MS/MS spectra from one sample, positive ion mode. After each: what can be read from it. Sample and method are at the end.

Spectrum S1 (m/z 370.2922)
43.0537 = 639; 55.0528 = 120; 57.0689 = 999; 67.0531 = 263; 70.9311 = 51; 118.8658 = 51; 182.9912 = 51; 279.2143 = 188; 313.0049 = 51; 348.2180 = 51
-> Not annotated. Observed at 1723 s. Collision energy 20.

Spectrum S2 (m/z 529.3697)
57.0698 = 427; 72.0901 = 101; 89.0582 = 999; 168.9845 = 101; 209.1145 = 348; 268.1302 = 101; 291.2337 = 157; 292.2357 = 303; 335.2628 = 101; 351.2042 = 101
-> Unknown. Observed at 1726 s. Collision energy 20.

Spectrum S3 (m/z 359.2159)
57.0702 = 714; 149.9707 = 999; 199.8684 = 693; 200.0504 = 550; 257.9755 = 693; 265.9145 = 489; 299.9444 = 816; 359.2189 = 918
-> No annotation. Observed at 1730 s. Collision energy 20.

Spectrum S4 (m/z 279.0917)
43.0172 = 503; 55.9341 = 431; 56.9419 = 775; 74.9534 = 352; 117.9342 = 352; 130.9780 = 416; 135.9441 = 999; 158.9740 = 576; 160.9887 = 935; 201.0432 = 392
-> Not annotated. Observed at 1733 s. Collision energy 20.

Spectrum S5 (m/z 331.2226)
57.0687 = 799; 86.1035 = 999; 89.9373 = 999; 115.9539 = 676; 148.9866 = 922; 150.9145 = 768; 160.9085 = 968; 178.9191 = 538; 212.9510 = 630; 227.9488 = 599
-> No annotation. Observed at 1742 s. Collision energy 20.

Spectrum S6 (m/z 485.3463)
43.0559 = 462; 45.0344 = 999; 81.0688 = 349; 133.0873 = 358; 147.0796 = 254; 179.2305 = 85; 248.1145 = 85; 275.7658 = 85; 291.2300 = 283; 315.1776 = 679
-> Unassigned. Observed at 1745 s. Collision energy 20.

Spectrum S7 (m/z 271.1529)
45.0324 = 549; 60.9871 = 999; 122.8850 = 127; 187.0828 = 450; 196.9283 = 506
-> Unassigned. Observed at 1757 s. Collision energy 20.

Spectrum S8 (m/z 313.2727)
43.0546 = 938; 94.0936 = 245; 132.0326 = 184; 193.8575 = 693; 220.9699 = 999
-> Not annotated. Observed at 1761 s. Collision energy 20.

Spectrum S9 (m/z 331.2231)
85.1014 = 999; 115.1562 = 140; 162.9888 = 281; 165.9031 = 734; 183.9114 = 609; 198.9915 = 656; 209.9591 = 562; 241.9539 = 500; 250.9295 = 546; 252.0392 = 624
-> Not annotated. Observed at 1767 s. Collision energy 20.

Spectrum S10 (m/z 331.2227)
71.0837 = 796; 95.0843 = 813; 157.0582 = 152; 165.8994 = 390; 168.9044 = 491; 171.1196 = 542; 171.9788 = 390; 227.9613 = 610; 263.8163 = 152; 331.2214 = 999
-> No confident match or formula. Observed at 1768 s. Collision energy 20.

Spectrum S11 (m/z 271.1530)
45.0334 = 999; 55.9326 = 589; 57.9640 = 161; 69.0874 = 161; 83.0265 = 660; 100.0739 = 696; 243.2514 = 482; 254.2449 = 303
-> Not annotated. Observed at 1769 s. Collision energy 20.

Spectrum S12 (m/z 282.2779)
41.0390 = 476 = C3H5+; 43.0322 = 415; 43.0528 = 369; 45.0333 = 999 = C2H5O+; 69.0692 = 284 = C5H9+; 72.9372 = 200; 136.8867 = 115; 253.1957 = 69
-> The ion is C18H36NO+. Observed at 1773 s. Collision energy 20.

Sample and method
Organism: Homo sapiens
Acquired on: Bruker TIMS tof MS
Preparation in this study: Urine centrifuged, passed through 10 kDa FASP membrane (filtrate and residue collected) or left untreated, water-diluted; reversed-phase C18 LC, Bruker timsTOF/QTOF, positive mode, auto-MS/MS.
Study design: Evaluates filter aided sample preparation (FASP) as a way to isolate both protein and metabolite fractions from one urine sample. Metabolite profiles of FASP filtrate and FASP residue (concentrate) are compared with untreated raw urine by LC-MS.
Sample: material: urine; extract: FASP residue (concentrate); chromatography: Reversed phase; Bruker Intensity Solo 1.8 C18-2 (2.1 × 100 mm 1.8 μm 90 Å)
Title: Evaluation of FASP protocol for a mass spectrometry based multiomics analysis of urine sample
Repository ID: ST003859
